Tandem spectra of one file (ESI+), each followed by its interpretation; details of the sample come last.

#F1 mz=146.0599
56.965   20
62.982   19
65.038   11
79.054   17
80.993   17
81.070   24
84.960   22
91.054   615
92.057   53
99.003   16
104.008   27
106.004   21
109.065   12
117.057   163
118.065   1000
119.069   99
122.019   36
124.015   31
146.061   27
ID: The ion is C9H8NO+. tR 696 s.
Peak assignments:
- 91.054 C7H7+ (C2HNO lost)
- 117.057 C8H7N+•
- 118.065 C8H8N+ (CO lost)
- 146.061 C9H8NO+ (precursor)

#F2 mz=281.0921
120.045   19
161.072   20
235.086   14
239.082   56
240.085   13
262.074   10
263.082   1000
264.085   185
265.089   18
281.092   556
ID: Likely formula C16H12N2O3 ([M+H]+, ion C16H13N2O3+). tR 696 s.
Peak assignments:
- 239.082 C14H11N2O2+ (C2H2O lost)
- 263.082 C16H11N2O2+ (H2O lost)
- 281.092 C16H13N2O3+ (precursor)

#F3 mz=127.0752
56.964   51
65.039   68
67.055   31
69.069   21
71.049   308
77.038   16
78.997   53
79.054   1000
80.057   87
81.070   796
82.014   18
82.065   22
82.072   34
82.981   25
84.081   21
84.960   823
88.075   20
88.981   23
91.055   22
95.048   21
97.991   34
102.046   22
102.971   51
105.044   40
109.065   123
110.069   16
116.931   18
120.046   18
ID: Likely formula C7H10O2 ([M+H]+, ion C7H11O2+). tR 696 s.
Peak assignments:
- 65.039 C5H5+ (C2H6O2 lost)
- 71.049 C4H7O+ (C3H4O lost)
- 79.054 C6H7+ (CH4O2 lost)
- 81.070 C6H9+ (CH2O2 lost)
- 109.065 C7H9O+ (H2O lost)

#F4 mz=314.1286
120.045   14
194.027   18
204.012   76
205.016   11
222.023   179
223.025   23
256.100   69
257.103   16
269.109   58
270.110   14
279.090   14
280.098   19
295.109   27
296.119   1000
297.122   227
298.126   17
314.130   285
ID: Likely formula C20H15N3O ([M+H]+, ion C20H16N3O+). tR 698 s.
Candidates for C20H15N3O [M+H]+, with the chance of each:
- 0.14 OC1CNc2c1c1c3ccccc3[nH]c1c1[nH]c3ccccc3c21 (in silico)
- 0.86 not listed
Peak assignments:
- 269.109 C19H13N2+ (CH3NO lost)
- 296.119 C20H14N3+ (H2O lost)
- 314.130 C20H16N3O+ (precursor)

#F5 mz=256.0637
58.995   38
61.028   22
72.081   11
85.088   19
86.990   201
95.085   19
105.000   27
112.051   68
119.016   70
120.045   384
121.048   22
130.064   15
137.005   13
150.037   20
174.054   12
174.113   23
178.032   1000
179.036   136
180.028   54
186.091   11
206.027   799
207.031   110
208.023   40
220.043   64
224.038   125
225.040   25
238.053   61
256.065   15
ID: Likely formula C11H13NO4S ([M+H]+, ion C11H14NO4S+). tR 714 s.
Peak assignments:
- 86.990 C3H3OS+ (C8H11NO3 lost)
- 119.016 C4H7O2S+ (C7H7NO2 lost)
- 120.045 C7H6NO+ (C4H8O3S lost)
- 178.032 C9H8NOS+ (C2H6O3 lost)
- 180.028 C8H6NO4+ (C3H8S lost)
- 206.027 C10H8NO2S+ (CH6O2 lost)
- 220.043 C11H10NO2S+ (2 H2O lost)
- 224.038 C10H10NO3S+ (CH4O lost)
- 238.053 C11H12NO3S+ (H2O lost)
- 256.065 C11H14NO4S+ (precursor)

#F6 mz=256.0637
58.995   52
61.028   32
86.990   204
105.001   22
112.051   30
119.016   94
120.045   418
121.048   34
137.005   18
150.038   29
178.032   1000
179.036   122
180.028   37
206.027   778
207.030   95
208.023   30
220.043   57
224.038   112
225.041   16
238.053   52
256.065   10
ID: Likely formula C11H13NO4S ([M+H]+, ion C11H14NO4S+). tR 716 s.
Peak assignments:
- 58.995 C2H3S+ (C9H11NO4 lost)
- 86.990 C3H3OS+ (C8H11NO3 lost)
- 119.016 C4H7O2S+ (C7H7NO2 lost)
- 120.045 C7H6NO+ (C4H8O3S lost)
- 178.032 C9H8NOS+ (C2H6O3 lost)
- 206.027 C10H8NO2S+ (CH6O2 lost)
- 220.043 C11H10NO2S+ (2 H2O lost)
- 224.038 C10H10NO3S+ (CH4O lost)
- 238.053 C11H12NO3S+ (H2O lost)
- 256.065 C11H14NO4S+ (precursor)

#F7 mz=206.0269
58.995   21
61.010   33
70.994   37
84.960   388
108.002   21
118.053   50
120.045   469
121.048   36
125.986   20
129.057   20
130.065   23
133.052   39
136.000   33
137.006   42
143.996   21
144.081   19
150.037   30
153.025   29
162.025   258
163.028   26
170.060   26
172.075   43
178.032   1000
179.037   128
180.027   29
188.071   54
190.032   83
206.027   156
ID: The ion is C10H8NO2S+. May be an in-source fragment. tR 716 s.
Peak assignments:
- 120.045 C7H6NO+ (C3H2OS lost)
- 137.006 C7H5OS+ (C3H3NO lost)
- 178.032 C9H8NOS+ (CO lost)
- 206.027 C10H8NO2S+ (precursor)

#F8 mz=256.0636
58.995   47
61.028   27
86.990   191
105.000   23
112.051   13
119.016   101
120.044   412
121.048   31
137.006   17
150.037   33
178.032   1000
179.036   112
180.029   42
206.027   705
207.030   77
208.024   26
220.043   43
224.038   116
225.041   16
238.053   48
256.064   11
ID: Likely formula C11H13NO4S ([M+H]+, ion C11H14NO4S+). tR 717 s.
Peak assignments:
- 58.995 C2H3S+ (C9H11NO4 lost)
- 86.990 C3H3OS+ (C8H11NO3 lost)
- 119.016 C4H7O2S+ (C7H7NO2 lost)
- 120.044 C7H6NO+ (C4H8O3S lost)
- 178.032 C9H8NOS+ (C2H6O3 lost)
- 180.029 C8H6NO4+ (C3H8S lost)
- 206.027 C10H8NO2S+ (CH6O2 lost)
- 220.043 C11H10NO2S+ (2 H2O lost)
- 224.038 C10H10NO3S+ (CH4O lost)
- 238.053 C11H12NO3S+ (H2O lost)
- 256.064 C11H14NO4S+ (precursor)

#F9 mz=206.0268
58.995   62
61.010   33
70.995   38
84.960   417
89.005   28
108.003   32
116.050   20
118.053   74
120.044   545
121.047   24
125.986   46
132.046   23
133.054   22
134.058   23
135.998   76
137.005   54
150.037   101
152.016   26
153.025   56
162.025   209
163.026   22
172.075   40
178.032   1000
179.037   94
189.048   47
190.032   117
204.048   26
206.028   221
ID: The ion is C10H8NO2S+. May be an in-source fragment. tR 718 s.
Peak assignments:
- 58.995 C2H3S+ (C8H5NO2 lost)
- 120.044 C7H6NO+ (C3H2OS lost)
- 150.037 C8H8NS+ (C2O2 lost)
- 178.032 C9H8NOS+ (CO lost)
- 206.028 C10H8NO2S+ (precursor)

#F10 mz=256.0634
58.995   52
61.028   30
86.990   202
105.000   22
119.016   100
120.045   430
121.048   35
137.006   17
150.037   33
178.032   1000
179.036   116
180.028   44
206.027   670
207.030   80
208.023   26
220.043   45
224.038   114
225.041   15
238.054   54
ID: Likely formula C11H13NO4S ([M+H]+, ion C11H14NO4S+). tR 719 s.
Peak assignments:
- 58.995 C2H3S+ (C9H11NO4 lost)
- 86.990 C3H3OS+ (C8H11NO3 lost)
- 119.016 C4H7O2S+ (C7H7NO2 lost)
- 120.045 C7H6NO+ (C4H8O3S lost)
- 178.032 C9H8NOS+ (C2H6O3 lost)
- 180.028 C8H6NO4+ (C3H8S lost)
- 206.027 C10H8NO2S+ (CH6O2 lost)
- 220.043 C11H10NO2S+ (2 H2O lost)
- 224.038 C10H10NO3S+ (CH4O lost)
- 238.054 C11H12NO3S+ (H2O lost)

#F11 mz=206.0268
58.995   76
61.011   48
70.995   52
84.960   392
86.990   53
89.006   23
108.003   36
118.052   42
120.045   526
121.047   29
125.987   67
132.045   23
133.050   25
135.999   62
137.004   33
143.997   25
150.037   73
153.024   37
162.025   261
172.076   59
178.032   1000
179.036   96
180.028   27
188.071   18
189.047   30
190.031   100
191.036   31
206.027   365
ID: The ion is C10H8NO2S+. May be an in-source fragment. tR 719 s.
Peak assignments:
- 58.995 C2H3S+ (C8H5NO2 lost)
- 70.995 C3H3S+ (C7H5NO2 lost)
- 86.990 C3H3OS+ (C7H5NO lost)
- 120.045 C7H6NO+ (C3H2OS lost)
- 150.037 C8H8NS+ (C2O2 lost)
- 178.032 C9H8NOS+ (CO lost)
- 206.027 C10H8NO2S+ (precursor)

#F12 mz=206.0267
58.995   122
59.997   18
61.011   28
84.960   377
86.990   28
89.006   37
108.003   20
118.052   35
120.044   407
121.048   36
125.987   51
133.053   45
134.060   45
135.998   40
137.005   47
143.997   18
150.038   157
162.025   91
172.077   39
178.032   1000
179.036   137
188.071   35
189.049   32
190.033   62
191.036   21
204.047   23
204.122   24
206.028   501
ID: The ion is C10H8NO2S+. May be an in-source fragment. tR 723 s.
Peak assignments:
- 58.995 C2H3S+ (C8H5NO2 lost)
- 120.044 C7H6NO+ (C3H2OS lost)
- 134.060 C8H8NO+ (C2OS lost)
- 137.005 C7H5OS+ (C3H3NO lost)
- 150.038 C8H8NS+ (C2O2 lost)
- 178.032 C9H8NOS+ (CO lost)
- 206.028 C10H8NO2S+ (precursor)

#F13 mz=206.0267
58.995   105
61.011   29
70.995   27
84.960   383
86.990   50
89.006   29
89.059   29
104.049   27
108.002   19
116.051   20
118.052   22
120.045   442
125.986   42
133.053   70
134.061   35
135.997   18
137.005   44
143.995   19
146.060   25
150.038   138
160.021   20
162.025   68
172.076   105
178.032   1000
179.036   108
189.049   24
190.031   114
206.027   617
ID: The ion is C10H8NO2S+. May be an in-source fragment. tR 724 s.
Peak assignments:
- 58.995 C2H3S+ (C8H5NO2 lost)
- 86.990 C3H3OS+ (C7H5NO lost)
- 120.045 C7H6NO+ (C3H2OS lost)
- 150.038 C8H8NS+ (C2O2 lost)
- 178.032 C9H8NOS+ (CO lost)
- 206.027 C10H8NO2S+ (precursor)

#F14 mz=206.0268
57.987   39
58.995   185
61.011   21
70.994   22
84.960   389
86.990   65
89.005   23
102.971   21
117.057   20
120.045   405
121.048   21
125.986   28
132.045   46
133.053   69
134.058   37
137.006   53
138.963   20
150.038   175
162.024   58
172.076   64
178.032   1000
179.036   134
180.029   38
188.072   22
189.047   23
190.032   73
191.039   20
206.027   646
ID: The ion is C10H8NO2S+. tR 727 s.
Candidates, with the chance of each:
- 0.18 Dihydroaeruginoic acid, O=C(O)C1CSC(c2ccccc2O)=N1 as [M+H-H2O]+
- 0.11 2-(2-hydroxyphenyl)-1,3-thiazole-5-carbaldehyde, O=Cc1cnc(-c2ccccc2O)s1 as [M+H]+
- 0.07 O=Cc1csc(-c2ccccc2O)n1 as [M+H]+
- 0.64 not listed
Peak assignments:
- 58.995 C2H3S+ (C8H5NO2 lost)
- 86.990 C3H3OS+ (C7H5NO lost)
- 120.045 C7H6NO+ (C3H2OS lost)
- 132.045 C8H6NO+ (C2H2OS lost)
- 137.006 C7H5OS+ (C3H3NO lost)
- 150.038 C8H8NS+ (C2O2 lost)
- 178.032 C9H8NOS+ (CO lost)
- 206.027 C10H8NO2S+ (precursor)

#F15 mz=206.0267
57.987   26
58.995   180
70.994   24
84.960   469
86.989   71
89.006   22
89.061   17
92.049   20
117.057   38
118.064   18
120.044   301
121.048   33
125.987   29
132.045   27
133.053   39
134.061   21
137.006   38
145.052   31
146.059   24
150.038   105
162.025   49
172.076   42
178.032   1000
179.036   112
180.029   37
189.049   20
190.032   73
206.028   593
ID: The ion is C10H8NO2S+. tR 728 s.
Candidates, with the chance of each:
- 0.18 Dihydroaeruginoic acid, O=C(O)C1CSC(c2ccccc2O)=N1 as [M+H-H2O]+
- 0.11 2-(2-hydroxyphenyl)-1,3-thiazole-5-carbaldehyde, O=Cc1cnc(-c2ccccc2O)s1 as [M+H]+
- 0.07 O=Cc1csc(-c2ccccc2O)n1 as [M+H]+
- 0.64 not listed
Peak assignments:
- 58.995 C2H3S+ (C8H5NO2 lost)
- 86.989 C3H3OS+ (C7H5NO lost)
- 120.044 C7H6NO+ (C3H2OS lost)
- 150.038 C8H8NS+ (C2O2 lost)
- 178.032 C9H8NOS+ (CO lost)
- 206.028 C10H8NO2S+ (precursor)

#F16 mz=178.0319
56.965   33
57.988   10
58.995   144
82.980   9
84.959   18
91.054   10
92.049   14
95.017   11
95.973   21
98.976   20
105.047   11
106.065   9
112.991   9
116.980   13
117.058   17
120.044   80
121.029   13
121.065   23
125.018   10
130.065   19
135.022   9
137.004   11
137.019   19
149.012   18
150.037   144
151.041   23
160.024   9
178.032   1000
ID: The ion is C9H8NOS+. May be an in-source fragment. tR 731 s.
Peak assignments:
- 58.995 C2H3S+ (C7H5NO lost)
- 91.054 C7H7+ (C2HNOS lost)
- 92.049 C6H6N+ (C3H2OS lost)
- 106.065 C7H8N+ (C2OS lost)
- 117.058 C8H7N+•
- 120.044 C7H6NO+ (C2H2S lost)
- 130.065 C9H8N+ (OS lost)
- 150.037 C8H8NS+ (CO lost)
- 178.032 C9H8NOS+ (precursor)

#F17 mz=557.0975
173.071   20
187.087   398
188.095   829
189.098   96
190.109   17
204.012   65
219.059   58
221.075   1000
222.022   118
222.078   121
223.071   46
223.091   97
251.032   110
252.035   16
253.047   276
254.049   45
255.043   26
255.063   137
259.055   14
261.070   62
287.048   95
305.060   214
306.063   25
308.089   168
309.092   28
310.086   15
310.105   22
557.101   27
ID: Unassigned. tR 751 s.

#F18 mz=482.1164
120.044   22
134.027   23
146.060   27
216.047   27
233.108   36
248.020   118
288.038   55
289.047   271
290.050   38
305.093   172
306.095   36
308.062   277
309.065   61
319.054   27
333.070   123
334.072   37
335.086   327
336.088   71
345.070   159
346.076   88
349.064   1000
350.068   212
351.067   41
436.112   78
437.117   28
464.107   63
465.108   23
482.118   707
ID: Likely formula C27H19N3O4S ([M+H]+, ion C27H20N3O4S+). tR 765 s.
Peak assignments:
- 305.093 C18H13N2O3+ (C9H7NOS lost)
- 333.070 C19H13N2O2S+ (C8H7NO2 lost)
- 335.086 C19H15N2O2S+ (C8H5NO2 lost)
- 345.070 C20H13N2O2S+ (C7H7NO2 lost)
- 349.064 C19H13N2O3S+ (C8H7NO lost)
- 436.112 C26H18N3O2S+ (CH2O2 lost)
- 464.107 C27H18N3O3S+ (H2O lost)
- 482.118 C27H20N3O4S+ (precursor)

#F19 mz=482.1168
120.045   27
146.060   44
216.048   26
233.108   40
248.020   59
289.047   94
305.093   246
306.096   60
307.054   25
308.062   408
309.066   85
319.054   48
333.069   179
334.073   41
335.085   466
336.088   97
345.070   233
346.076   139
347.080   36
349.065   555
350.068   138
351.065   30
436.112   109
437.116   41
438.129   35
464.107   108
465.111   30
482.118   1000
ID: Likely formula C27H19N3O4S ([M+H]+, ion C27H20N3O4S+). tR 767 s.
Peak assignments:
- 120.045 C7H6NO+
- 146.060 C9H8NO+
- 216.048 C12H10NOS+
- 233.108 C16H13N2+
- 305.093 C18H13N2O3+ (C9H7NOS lost)
- 333.069 C19H13N2O2S+ (C8H7NO2 lost)
- 335.085 C19H15N2O2S+ (C8H5NO2 lost)
- 345.070 C20H13N2O2S+ (C7H7NO2 lost)
- 349.065 C19H13N2O3S+ (C8H7NO lost)
- 436.112 C26H18N3O2S+ (CH2O2 lost)
- 464.107 C27H18N3O3S+ (H2O lost)
- 482.118 C27H20N3O4S+ (precursor)

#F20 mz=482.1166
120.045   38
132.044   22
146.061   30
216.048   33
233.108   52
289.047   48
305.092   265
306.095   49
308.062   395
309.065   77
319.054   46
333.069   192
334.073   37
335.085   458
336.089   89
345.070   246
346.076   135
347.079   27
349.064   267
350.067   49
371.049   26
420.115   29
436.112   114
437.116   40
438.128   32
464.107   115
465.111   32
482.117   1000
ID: Likely formula C27H19N3O4S ([M+H]+, ion C27H20N3O4S+). tR 770 s.
Peak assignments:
- 120.045 C7H6NO+
- 132.044 C8H6NO+
- 146.061 C9H8NO+
- 216.048 C12H10NOS+
- 233.108 C16H13N2+
- 305.092 C18H13N2O3+ (C9H7NOS lost)
- 333.069 C19H13N2O2S+ (C8H7NO2 lost)
- 335.085 C19H15N2O2S+ (C8H5NO2 lost)
- 345.070 C20H13N2O2S+ (C7H7NO2 lost)
- 346.076 C20H14N2O2S+•
- 349.064 C19H13N2O3S+ (C8H7NO lost)
- 371.049 C21H11N2O3S+ (C6H9NO lost)
- 436.112 C26H18N3O2S+ (CH2O2 lost)
- 438.128 C26H20N3O2S+ (CO2 lost)
- 464.107 C27H18N3O3S+ (H2O lost)
- 482.117 C27H20N3O4S+ (precursor)

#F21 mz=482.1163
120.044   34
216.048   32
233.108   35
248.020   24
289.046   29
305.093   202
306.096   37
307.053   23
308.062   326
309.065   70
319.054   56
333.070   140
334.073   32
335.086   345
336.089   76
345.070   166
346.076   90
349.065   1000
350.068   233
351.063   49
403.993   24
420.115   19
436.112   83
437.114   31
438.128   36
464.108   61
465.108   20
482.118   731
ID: Likely formula C27H19N3O4S ([M+H]+, ion C27H20N3O4S+). tR 772 s.
Peak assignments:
- 305.093 C18H13N2O3+ (C9H7NOS lost)
- 333.070 C19H13N2O2S+ (C8H7NO2 lost)
- 335.086 C19H15N2O2S+ (C8H5NO2 lost)
- 345.070 C20H13N2O2S+ (C7H7NO2 lost)
- 349.065 C19H13N2O3S+ (C8H7NO lost)
- 436.112 C26H18N3O2S+ (CH2O2 lost)
- 464.108 C27H18N3O3S+ (H2O lost)
- 482.118 C27H20N3O4S+ (precursor)

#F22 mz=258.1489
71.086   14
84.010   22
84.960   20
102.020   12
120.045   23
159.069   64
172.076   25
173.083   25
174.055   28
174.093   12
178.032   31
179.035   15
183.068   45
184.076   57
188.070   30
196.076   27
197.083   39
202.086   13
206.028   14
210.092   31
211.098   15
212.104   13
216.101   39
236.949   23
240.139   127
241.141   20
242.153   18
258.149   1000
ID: Ion C16H20NO2+; neutral C16H19NO2, RDBE 8; structure open. tR 779 s.
Peak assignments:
- 71.086 C5H11+ (C11H9NO2 lost)
- 120.045 C7H6NO+ (C9H14O lost)
- 159.069 C10H9NO+•
- 172.076 C11H10NO+ (C5H10O lost)
- 173.083 C11H11NO+•
- 174.055 C10H8NO2+ (C6H12 lost)
- 183.068 C12H9NO+•
- 184.076 C12H10NO+ (C4H10O lost)
- 188.070 C11H10NO2+ (C5H10 lost)
- 196.076 C13H10NO+ (C3H10O lost)
- 197.083 C13H11NO+•
- 202.086 C12H12NO2+ (C4H8 lost)
- 210.092 C14H12NO+ (C2H8O lost)
- 216.101 C13H14NO2+ (C3H6 lost)
- 240.139 C16H18NO+ (H2O lost)
- 258.149 C16H20NO2+ (precursor)

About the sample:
Organism or sample type: Pseudomonas aeruginosa
Acquired on: maXis
Preparation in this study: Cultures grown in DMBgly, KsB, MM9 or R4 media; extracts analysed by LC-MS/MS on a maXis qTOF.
Medium: DMBgly
Strain: TUEPA
Dataset: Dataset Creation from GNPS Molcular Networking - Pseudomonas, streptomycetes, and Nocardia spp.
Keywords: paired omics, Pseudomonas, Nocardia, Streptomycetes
